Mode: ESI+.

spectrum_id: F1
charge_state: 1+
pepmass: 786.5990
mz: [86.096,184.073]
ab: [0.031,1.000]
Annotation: The ion is C44H85NO8P+. (p = 1.00). tR 1325 s. Energy setting: 27.5.

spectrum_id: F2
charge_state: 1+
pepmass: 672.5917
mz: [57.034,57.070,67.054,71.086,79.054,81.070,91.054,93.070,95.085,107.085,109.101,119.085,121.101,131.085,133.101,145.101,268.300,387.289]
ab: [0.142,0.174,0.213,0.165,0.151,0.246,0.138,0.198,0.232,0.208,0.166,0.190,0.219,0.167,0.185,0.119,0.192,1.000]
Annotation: The ion is C43H78NO4+. Another ion of the same compound would help confirm this. (p = 0.93). tR 1325 s. Energy setting: 27.5.
Peak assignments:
  387.289 C25H39O3+
  268.300 C18H38N+
  145.101 C11H13+
  133.101 C10H13+
  131.085 C10H11+
  121.101 C9H13+
  119.085 C9H11+
  109.101 C8H13+
  107.085 C8H11+
  95.085 C7H11+
  93.070 C7H9+
  91.054 C7H7+
  81.070 C6H9+
  79.054 C6H7+
  71.086 C5H11+
  67.054 C5H7+
  57.070 C4H9+
  57.034 C3H5O+

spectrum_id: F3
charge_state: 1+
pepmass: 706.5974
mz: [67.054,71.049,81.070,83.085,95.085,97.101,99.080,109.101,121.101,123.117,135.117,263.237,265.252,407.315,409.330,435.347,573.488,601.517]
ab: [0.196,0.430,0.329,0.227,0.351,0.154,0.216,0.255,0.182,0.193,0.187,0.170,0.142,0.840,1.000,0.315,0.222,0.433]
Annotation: Lipid: TG 40:3 (C43H76O6, [M+NH4]+). tR 1321 s. Energy setting: 27.5.
Peak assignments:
  601.517 C39H69O4+
  573.488 C37H65O4+
  435.347 C27H47O4+
  409.330 C25H45O4+
  407.315 C25H43O4+
  265.252 C18H33O+
  263.237 C18H31O+
  135.117 C10H15+
  123.117 C9H15+
  121.101 C9H13+
  109.101 C8H13+
  99.080 C6H11O+
  97.101 C7H13+
  95.085 C7H11+
  83.085 C6H11+
  81.070 C6H9+
  71.049 C4H7O+
  67.054 C5H7+

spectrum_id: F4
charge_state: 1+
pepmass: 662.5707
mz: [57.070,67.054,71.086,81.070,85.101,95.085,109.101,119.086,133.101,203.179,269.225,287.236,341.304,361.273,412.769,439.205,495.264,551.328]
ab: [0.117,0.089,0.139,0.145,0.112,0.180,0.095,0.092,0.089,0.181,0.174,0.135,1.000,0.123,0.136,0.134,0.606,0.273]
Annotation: Best ion formula, uncertain: C41H76NO5+. tR 1326 s. Energy setting: 27.5.
Peak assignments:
  361.273 C23H37O3+
  341.304 C21H41O3+
  287.236 C20H31O+
  269.225 C20H29+
  203.179 C15H23+
  133.101 C10H13+
  119.086 C9H11+
  109.101 C8H13+
  95.085 C7H11+
  85.101 C6H13+
  81.070 C6H9+
  71.086 C5H11+
  67.054 C5H7+
  57.070 C4H9+

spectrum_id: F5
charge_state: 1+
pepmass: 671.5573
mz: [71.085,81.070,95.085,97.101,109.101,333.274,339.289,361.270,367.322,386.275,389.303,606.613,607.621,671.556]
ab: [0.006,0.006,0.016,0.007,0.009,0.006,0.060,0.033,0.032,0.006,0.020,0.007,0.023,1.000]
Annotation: Likely formula C41H76O5 ([M+Na]+, ion C41H76NaO5+). Class: Glycerolipids. (p = 0.93). tR 1325 s. Energy setting: 27.5.
Peak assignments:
  671.556 C41H76NaO5+ precursor
  361.270 C21H38NaO3+
  339.289 C21H39O3+
  109.101 C8H13+
  97.101 C7H13+
  95.085 C7H11+
  81.070 C6H9+
  71.085 C5H11+

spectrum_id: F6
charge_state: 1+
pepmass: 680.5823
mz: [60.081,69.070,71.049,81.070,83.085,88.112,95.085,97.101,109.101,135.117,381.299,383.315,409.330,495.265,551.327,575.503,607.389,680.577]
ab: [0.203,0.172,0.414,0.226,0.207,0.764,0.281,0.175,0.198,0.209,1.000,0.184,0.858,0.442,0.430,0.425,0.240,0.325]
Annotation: The ion is C41H78NO6+. Class: Glycerolipids. (p = 0.98). tR 1317 s. Energy setting: 27.5.
Peak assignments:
  680.577 C41H78NO6+ precursor
  575.503 C37H67O4+
  409.330 C25H45O4+
  383.315 C23H43O4+
  381.299 C23H41O4+
  135.117 C10H15+
  109.101 C8H13+
  97.101 C7H13+
  95.085 C7H11+
  83.085 C6H11+
  81.070 C6H9+
  71.049 C4H7O+
  69.070 C5H9+

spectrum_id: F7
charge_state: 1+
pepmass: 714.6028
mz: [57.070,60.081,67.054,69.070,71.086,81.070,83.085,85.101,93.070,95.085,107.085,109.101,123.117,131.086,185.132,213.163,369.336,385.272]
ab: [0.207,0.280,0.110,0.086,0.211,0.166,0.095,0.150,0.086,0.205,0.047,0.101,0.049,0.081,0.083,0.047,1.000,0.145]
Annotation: The ion is C45H80NO5+. (p = 0.96). tR 1316 s. Energy setting: 27.5.
Peak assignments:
  385.272 C25H37O3+
  369.336 C23H45O3+
  213.163 C16H21+
  185.132 C14H17+
  131.086 C10H11+
  123.117 C9H15+
  109.101 C8H13+
  107.085 C8H11+
  95.085 C7H11+
  93.070 C7H9+
  85.101 C6H13+
  83.085 C6H11+
  81.070 C6H9+
  71.086 C5H11+
  69.070 C5H9+
  67.054 C5H7+
  57.070 C4H9+

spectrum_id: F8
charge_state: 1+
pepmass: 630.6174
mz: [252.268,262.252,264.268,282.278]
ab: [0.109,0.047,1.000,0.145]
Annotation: Cer 18:1;O2/24:1, C42H81NO3, [M+H-H2O]+; ceramide by its class-specific fragments. tR 1328 s. Energy setting: 27.5.
Peak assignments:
  282.278 C18H36NO+
  264.268 C18H34N+
  262.252 C18H32N+
  252.268 C17H34N+

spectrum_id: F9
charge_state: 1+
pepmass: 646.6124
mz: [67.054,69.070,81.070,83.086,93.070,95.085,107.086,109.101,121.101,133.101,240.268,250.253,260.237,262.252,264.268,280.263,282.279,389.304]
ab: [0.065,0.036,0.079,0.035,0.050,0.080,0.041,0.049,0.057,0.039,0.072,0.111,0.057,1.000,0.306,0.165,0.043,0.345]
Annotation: Cer 42:3;O2, C42H79NO3, [M+H]+; ceramide by its class-specific fragments. tR 1313 s. Energy setting: 27.5.
Peak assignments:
  282.279 C18H36NO+
  280.263 C18H34NO+
  264.268 C18H34N+
  262.252 C18H32N+
  260.237 C18H30N+
  250.253 C17H32N+
  240.268 C16H34N+
  121.101 C9H13+
  109.101 C8H13+
  107.086 C8H11+
  95.085 C7H11+
  93.070 C7H9+
  81.070 C6H9+
  67.054 C5H7+

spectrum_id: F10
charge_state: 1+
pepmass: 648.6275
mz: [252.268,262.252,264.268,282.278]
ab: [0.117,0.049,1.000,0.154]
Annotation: Head-group and chain ions give ceramide: Cer 18:1;O2/24:1, C42H81NO3, [M+H]+. tR 1328 s. Energy setting: 27.5.
Peak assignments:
  282.278 C18H36NO+
  264.268 C18H34N+
  262.252 C18H32N+
  252.268 C17H34N+

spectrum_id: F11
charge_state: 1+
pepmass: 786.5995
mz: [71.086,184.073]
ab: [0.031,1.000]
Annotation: Fragments are those of a phosphatidylcholine. Mass fits PC 36:2, C44H84NO8P, as [M+H]+. tR 1314 s. Energy setting: 27.5.

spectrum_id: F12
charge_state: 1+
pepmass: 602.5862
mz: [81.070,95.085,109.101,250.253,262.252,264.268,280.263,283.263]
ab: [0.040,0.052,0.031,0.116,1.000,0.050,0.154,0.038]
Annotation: The ion is C40H76NO2+. Class: Fatty Acyls. (p = 1.00). tR 1321 s. Energy setting: 27.5.
Peak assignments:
  280.263 C18H34NO+
  264.268 C18H34N+
  262.252 C18H32N+
  250.253 C17H32N+
  95.085 C7H11+

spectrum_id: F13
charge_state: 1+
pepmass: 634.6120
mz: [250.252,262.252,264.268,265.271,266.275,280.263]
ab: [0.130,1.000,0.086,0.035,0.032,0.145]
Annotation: Likely formula C41H79NO3 ([M+H]+, ion C41H80NO3+). (p = 0.95). tR 1332 s. Energy setting: 27.5.
Peak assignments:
  280.263 C18H34NO+
  264.268 C18H34N+
  262.252 C18H32N+
  250.252 C17H32N+

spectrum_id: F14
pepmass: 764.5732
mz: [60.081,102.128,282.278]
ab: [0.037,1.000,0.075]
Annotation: Not annotated. tR 1317 s. Energy setting: 27.5.

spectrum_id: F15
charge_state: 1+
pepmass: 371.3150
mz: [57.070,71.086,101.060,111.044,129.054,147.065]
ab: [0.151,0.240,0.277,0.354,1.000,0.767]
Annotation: C22H42O4, seen as [M+H]+. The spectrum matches Di(2-ethylhexyl) adipate, CCCCC(CC)COC(=O)CCCCC(=O)OCC(CC)CCCC (MSI level 2). A positional isomer or stereoisomer could give the same spectrum. (Lipids and lipid-like molecules / Fatty Acyls). tR 1326 s. Energy setting: 27.5.
Peak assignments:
  147.065 C6H11O4+
  129.054 C6H9O3+
  111.044 C6H7O2+
  101.060 C5H9O2+
  71.086 C5H11+
  57.070 C4H9+ (*CCCC)

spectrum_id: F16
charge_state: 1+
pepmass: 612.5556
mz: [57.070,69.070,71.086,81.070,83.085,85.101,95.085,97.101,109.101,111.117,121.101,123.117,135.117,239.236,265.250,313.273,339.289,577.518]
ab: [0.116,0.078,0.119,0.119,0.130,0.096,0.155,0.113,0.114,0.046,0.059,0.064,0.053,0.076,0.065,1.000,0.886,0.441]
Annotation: Head-group and chain ions give diacylglycerol: DG 16:0_18:1, C37H70O5, [M+NH4]+. tR 1316 s. Energy setting: 27.5.
Peak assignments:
  577.518 C37H69O4+ loss of H2O + NH3
  339.289 C21H39O3+
  313.273 C19H37O3+
  239.236 C16H31O+
  135.117 C10H15+
  123.117 C9H15+
  121.101 C9H13+
  111.117 C8H15+
  109.101 C8H13+
  97.101 C7H13+
  95.085 C7H11+
  85.101 C6H13+
  83.085 C6H11+
  81.070 C6H9+
  71.086 C5H11+
  69.070 C5H9+
  57.070 C4H9+

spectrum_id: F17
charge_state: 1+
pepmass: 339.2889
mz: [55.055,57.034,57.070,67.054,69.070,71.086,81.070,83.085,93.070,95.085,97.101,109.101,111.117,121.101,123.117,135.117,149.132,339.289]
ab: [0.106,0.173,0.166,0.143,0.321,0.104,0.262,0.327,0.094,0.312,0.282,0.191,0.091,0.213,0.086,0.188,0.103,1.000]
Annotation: The ion is C21H39O3+. Class: Glycerolipids. May be an in-source fragment. (p = 1.00). tR 1314 s. Energy setting: 27.5.
Peak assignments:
  339.289 C21H39O3+ precursor
  149.132 C11H17+
  135.117 C10H15+
  123.117 C9H15+
  121.101 C9H13+
  111.117 C8H15+
  109.101 C8H13+
  97.101 C7H13+
  95.085 C7H11+
  93.070 C7H9+
  83.085 C6H11+
  81.070 C6H9+
  71.086 C5H11+
  69.070 C5H9+
  67.054 C5H7+
  57.070 C4H9+
  57.034 C3H5O+
  55.055 C4H7+

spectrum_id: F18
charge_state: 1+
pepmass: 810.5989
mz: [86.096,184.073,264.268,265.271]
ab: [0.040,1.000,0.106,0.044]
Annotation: Lipid PC 38:4 (C46H84NO8P, [M+H]+); chains and positions are not fixed. (p = 0.97). tR 1335 s. Energy setting: 27.5.
Peak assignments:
  264.268 C18H34N+
  86.096 C5H12N+

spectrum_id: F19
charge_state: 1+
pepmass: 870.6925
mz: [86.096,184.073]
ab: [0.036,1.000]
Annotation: Likely formula C50H96NO8P ([M+H]+, ion C50H97NO8P+). (p = 0.91). tR 1317 s. Energy setting: 27.5.

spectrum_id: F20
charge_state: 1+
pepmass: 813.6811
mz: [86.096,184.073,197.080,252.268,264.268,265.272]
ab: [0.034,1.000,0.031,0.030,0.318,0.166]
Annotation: sphingomyelin; SM 42:2;O2; C47H93N2O6P; [M+H]+. Only the total of carbons and double bonds is known. tR 1328 s. Energy setting: 27.5.
Peak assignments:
  264.268 C18H34N+

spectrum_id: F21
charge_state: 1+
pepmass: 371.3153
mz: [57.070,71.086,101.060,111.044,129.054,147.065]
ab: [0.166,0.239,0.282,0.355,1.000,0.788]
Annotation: [M+H]+ of Di(2-ethylhexyl) adipate (C22H42O4); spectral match. CCCCC(CC)COC(=O)CCCCC(=O)OCC(CC)CCCC Regioisomers cannot be ruled out by MS2. Belongs to Lipids and lipid-like molecules > Fatty Acyls. tR 1315 s. Energy setting: 27.5.
Peak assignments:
  147.065 C6H11O4+
  129.054 C6H9O3+
  111.044 C6H7O2+
  101.060 C5H9O2+
  71.086 C5H11+
  57.070 C4H9+ (*CCCC)

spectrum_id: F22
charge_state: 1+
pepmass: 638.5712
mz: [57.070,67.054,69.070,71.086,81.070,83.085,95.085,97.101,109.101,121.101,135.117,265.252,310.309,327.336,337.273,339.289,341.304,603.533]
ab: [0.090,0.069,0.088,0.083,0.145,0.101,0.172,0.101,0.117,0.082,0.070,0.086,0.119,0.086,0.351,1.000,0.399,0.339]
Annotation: DG 36:2, C39H72O5, [M+NH4]+; diacylglycerol by its class-specific fragments. Only the total of carbons and double bonds is known. tR 1321 s. Energy setting: 27.5.
Peak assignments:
  603.533 C39H71O4+ loss of H2O + NH3
  341.304 C21H41O3+
  339.289 C21H39O3+
  337.273 C21H37O3+
  310.309 C20H40NO+
  265.252 C18H33O+
  135.117 C10H15+
  121.101 C9H13+
  109.101 C8H13+
  97.101 C7H13+
  95.085 C7H11+
  83.085 C6H11+
  81.070 C6H9+
  71.086 C5H11+
  69.070 C5H9+
  67.054 C5H7+
  57.070 C4H9+

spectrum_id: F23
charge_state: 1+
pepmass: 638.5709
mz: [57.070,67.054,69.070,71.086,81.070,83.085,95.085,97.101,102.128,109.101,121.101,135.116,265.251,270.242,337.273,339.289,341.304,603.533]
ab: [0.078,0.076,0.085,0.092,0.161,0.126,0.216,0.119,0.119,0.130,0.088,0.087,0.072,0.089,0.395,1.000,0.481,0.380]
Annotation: The ion is C39H76NO5+. (p = 1.00). tR 1331 s. Energy setting: 27.5.
Peak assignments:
  603.533 C39H71O4+ loss of H2O + NH3
  341.304 C21H41O3+
  339.289 C21H39O3+
  337.273 C21H37O3+
  270.242 C16H32NO2+
  135.116 C10H15+
  121.101 C9H13+
  109.101 C8H13+
  97.101 C7H13+
  95.085 C7H11+
  83.085 C6H11+
  81.070 C6H9+
  71.086 C5H11+
  69.070 C5H9+
  67.054 C5H7+
  57.070 C4H9+

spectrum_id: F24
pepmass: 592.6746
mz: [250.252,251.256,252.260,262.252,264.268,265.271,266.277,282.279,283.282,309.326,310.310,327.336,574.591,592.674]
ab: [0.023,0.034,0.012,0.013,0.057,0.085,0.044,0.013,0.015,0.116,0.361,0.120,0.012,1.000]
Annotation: Not annotated. tR 1318 s. Energy setting: 27.5.

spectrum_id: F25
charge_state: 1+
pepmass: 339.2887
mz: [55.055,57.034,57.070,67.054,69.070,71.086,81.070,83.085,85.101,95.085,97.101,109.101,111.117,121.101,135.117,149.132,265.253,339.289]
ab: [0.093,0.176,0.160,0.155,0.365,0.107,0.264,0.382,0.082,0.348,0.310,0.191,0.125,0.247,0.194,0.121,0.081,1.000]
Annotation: The ion is C21H39O3+. Class: Glycerolipids. (p = 1.00). tR 1325 s. Energy setting: 27.5.
Peak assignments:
  339.289 C21H39O3+ precursor
  265.253 C18H33O+ loss of C3H6O2
  149.132 C11H17+
  135.117 C10H15+
  121.101 C9H13+
  111.117 C8H15+
  109.101 C8H13+
  97.101 C7H13+
  95.085 C7H11+
  85.101 C6H13+
  83.085 C6H11+
  81.070 C6H9+
  71.086 C5H11+
  69.070 C5H9+
  67.054 C5H7+
  57.070 C4H9+
  57.034 C3H5O+
  55.055 C4H7+

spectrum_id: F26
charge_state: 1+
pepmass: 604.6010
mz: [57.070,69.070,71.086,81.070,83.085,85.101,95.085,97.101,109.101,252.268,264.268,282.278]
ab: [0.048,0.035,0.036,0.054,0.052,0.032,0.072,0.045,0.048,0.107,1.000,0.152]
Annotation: Head-group and chain ions give ceramide: Cer 18:1;O2/22:0, C40H79NO3, [M+H-H2O]+. tR 1331 s. Energy setting: 27.5.
Peak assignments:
  282.278 C18H36NO+
  264.268 C18H34N+
  252.268 C17H34N+
  109.101 C8H13+
  97.101 C7H13+
  95.085 C7H11+
  83.085 C6H11+
  81.070 C6H9+
  57.070 C4H9+

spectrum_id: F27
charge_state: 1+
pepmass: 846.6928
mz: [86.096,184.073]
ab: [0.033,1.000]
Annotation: Likely formula C48H96NO8P ([M+H]+, ion C48H97NO8P+). Class: Glycerophospholipids. (p = 1.00). tR 1332 s. Energy setting: 27.5.

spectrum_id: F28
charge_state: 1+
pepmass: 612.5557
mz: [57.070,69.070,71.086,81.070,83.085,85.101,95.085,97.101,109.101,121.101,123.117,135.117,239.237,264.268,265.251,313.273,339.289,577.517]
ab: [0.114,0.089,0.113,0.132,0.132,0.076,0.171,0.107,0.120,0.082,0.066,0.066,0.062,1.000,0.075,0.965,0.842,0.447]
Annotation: The ion is C37H74NO5+. Class: Glycerolipids. (p = 1.00). tR 1330 s. Energy setting: 27.5.
Peak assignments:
  577.517 C37H69O4+ loss of H2O + NH3
  339.289 C21H39O3+
  313.273 C19H37O3+
  264.268 C18H34N+
  239.237 C16H31O+
  135.117 C10H15+
  123.117 C9H15+
  121.101 C9H13+
  109.101 C8H13+
  97.101 C7H13+
  95.085 C7H11+
  85.101 C6H13+
  83.085 C6H11+
  81.070 C6H9+
  71.086 C5H11+
  69.070 C5H9+
  57.070 C4H9+

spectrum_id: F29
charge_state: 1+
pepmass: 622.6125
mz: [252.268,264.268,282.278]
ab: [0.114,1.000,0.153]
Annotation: Fragments are those of a ceramide. Mass fits Cer 18:1;O2/22:0, C40H79NO3, as [M+H]+. Double-bond positions are not determined. tR 1330 s. Energy setting: 27.5.
Peak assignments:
  282.278 C18H36NO+
  264.268 C18H34N+
  252.268 C17H34N+

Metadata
Mass spectrometer: Thermo Q Exactive Orbitrap
Run type: pooled QC
Method: positive mode
Sample: genotype: CHCHD10 S55L Het; sample source: Heart; treatment: High Fat Diet; chromatography: Reversed phase; Imtakt Cadenza CD-C18 (150 x 2.1mm, 3um)
Project: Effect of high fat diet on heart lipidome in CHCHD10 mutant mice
